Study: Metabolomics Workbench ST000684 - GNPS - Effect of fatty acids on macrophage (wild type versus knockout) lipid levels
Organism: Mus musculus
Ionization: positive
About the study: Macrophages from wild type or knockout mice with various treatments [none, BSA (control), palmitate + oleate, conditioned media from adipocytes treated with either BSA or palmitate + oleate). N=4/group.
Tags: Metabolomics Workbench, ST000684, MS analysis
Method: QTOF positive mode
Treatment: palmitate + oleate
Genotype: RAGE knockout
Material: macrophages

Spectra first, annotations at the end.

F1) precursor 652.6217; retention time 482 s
250.2528:1[C17H32N+] 251.2402:1 268.2625:3[C17H34NO+] 286.2747:6[C17H36NO2+] 304.2833:1[C17H38NO3+] 537.5124:1 616.6039:1[C41H78NO2+] 634.6155:14[C41H80NO3+] 635.5736:1 635.6244:1 650.5378:1 652.6224:100[C41H82NO4+ precursor]
F2) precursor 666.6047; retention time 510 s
293.2822:1 313.2746:3 339.2894:39[C21H39O3+] 341.3045:6[C21H41O3+] 365.3059:5[C23H41O3+] 367.3204:41[C23H43O3+] 393.3350:3 551.5013:19[C35H67O4+] 631.5650:100[C41H75O4+] 648.6446:2 649.5715:11 666.6039:56[C41H80NO5+ precursor]
F3) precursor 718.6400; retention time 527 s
184.0718:2 265.2549:2 341.3024:8 343.3004:3 369.3355:4[C23H45O3+] 389.3036:3 417.3371:6[C27H45O3+] 419.2547:2 577.5152:80[C37H69O4+] 603.5327:100[C39H71O4+] 604.5332:1 683.5891:9 700.6584:1 701.5129:6 701.6030:17[C45H81O5+] 701.6470:1
F4) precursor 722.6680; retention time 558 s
59.0625:3 88.1130:2 133.0849:1 291.2325:1 313.2726:2 339.2898:25[C21H39O3+] 349.3471:1 421.3719:1 423.3835:31[C27H51O3+] 449.3987:2 581.5399:4 605.5557:1 607.5636:13[C39H75O4+] 663.4540:2 664.6450:3 669.6561:2 673.6461:3 680.6187:2 687.6292:79[C45H83O4+] 704.6932:2 705.4933:14 705.6525:15 722.6697:100[C45H88NO5+ precursor]
F5) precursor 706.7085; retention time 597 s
184.0717:3 212.2360:1 230.2462:3 450.4671:95[C30H60NO+] 468.4779:12[C30H62NO2+] 591.5436:2 689.6644:1 689.7177:7 706.7065:100[C46H92NO3+ precursor]

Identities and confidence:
F1 (652.6217): C41H82NO4+; most likely C41H81NO4 as [M+H]+. No structure assigned.
F2 (666.6047): DG 18:1_20:1, C41H76O5, [M+NH4]+; diacylglycerol by its class-specific fragments.
F3 (718.6400): C45H84NO5+; most likely C45H80O5 as [M+NH4]+. No structure assigned. Likely class: Glycerolipids.
F4 (722.6680): diacylglycerol; DG 18:1_24:1; C45H84O5; [M+NH4]+.
F5 (706.7085): Composition C46H92NO3+; not identified further. Likely class: Fatty Acyls.
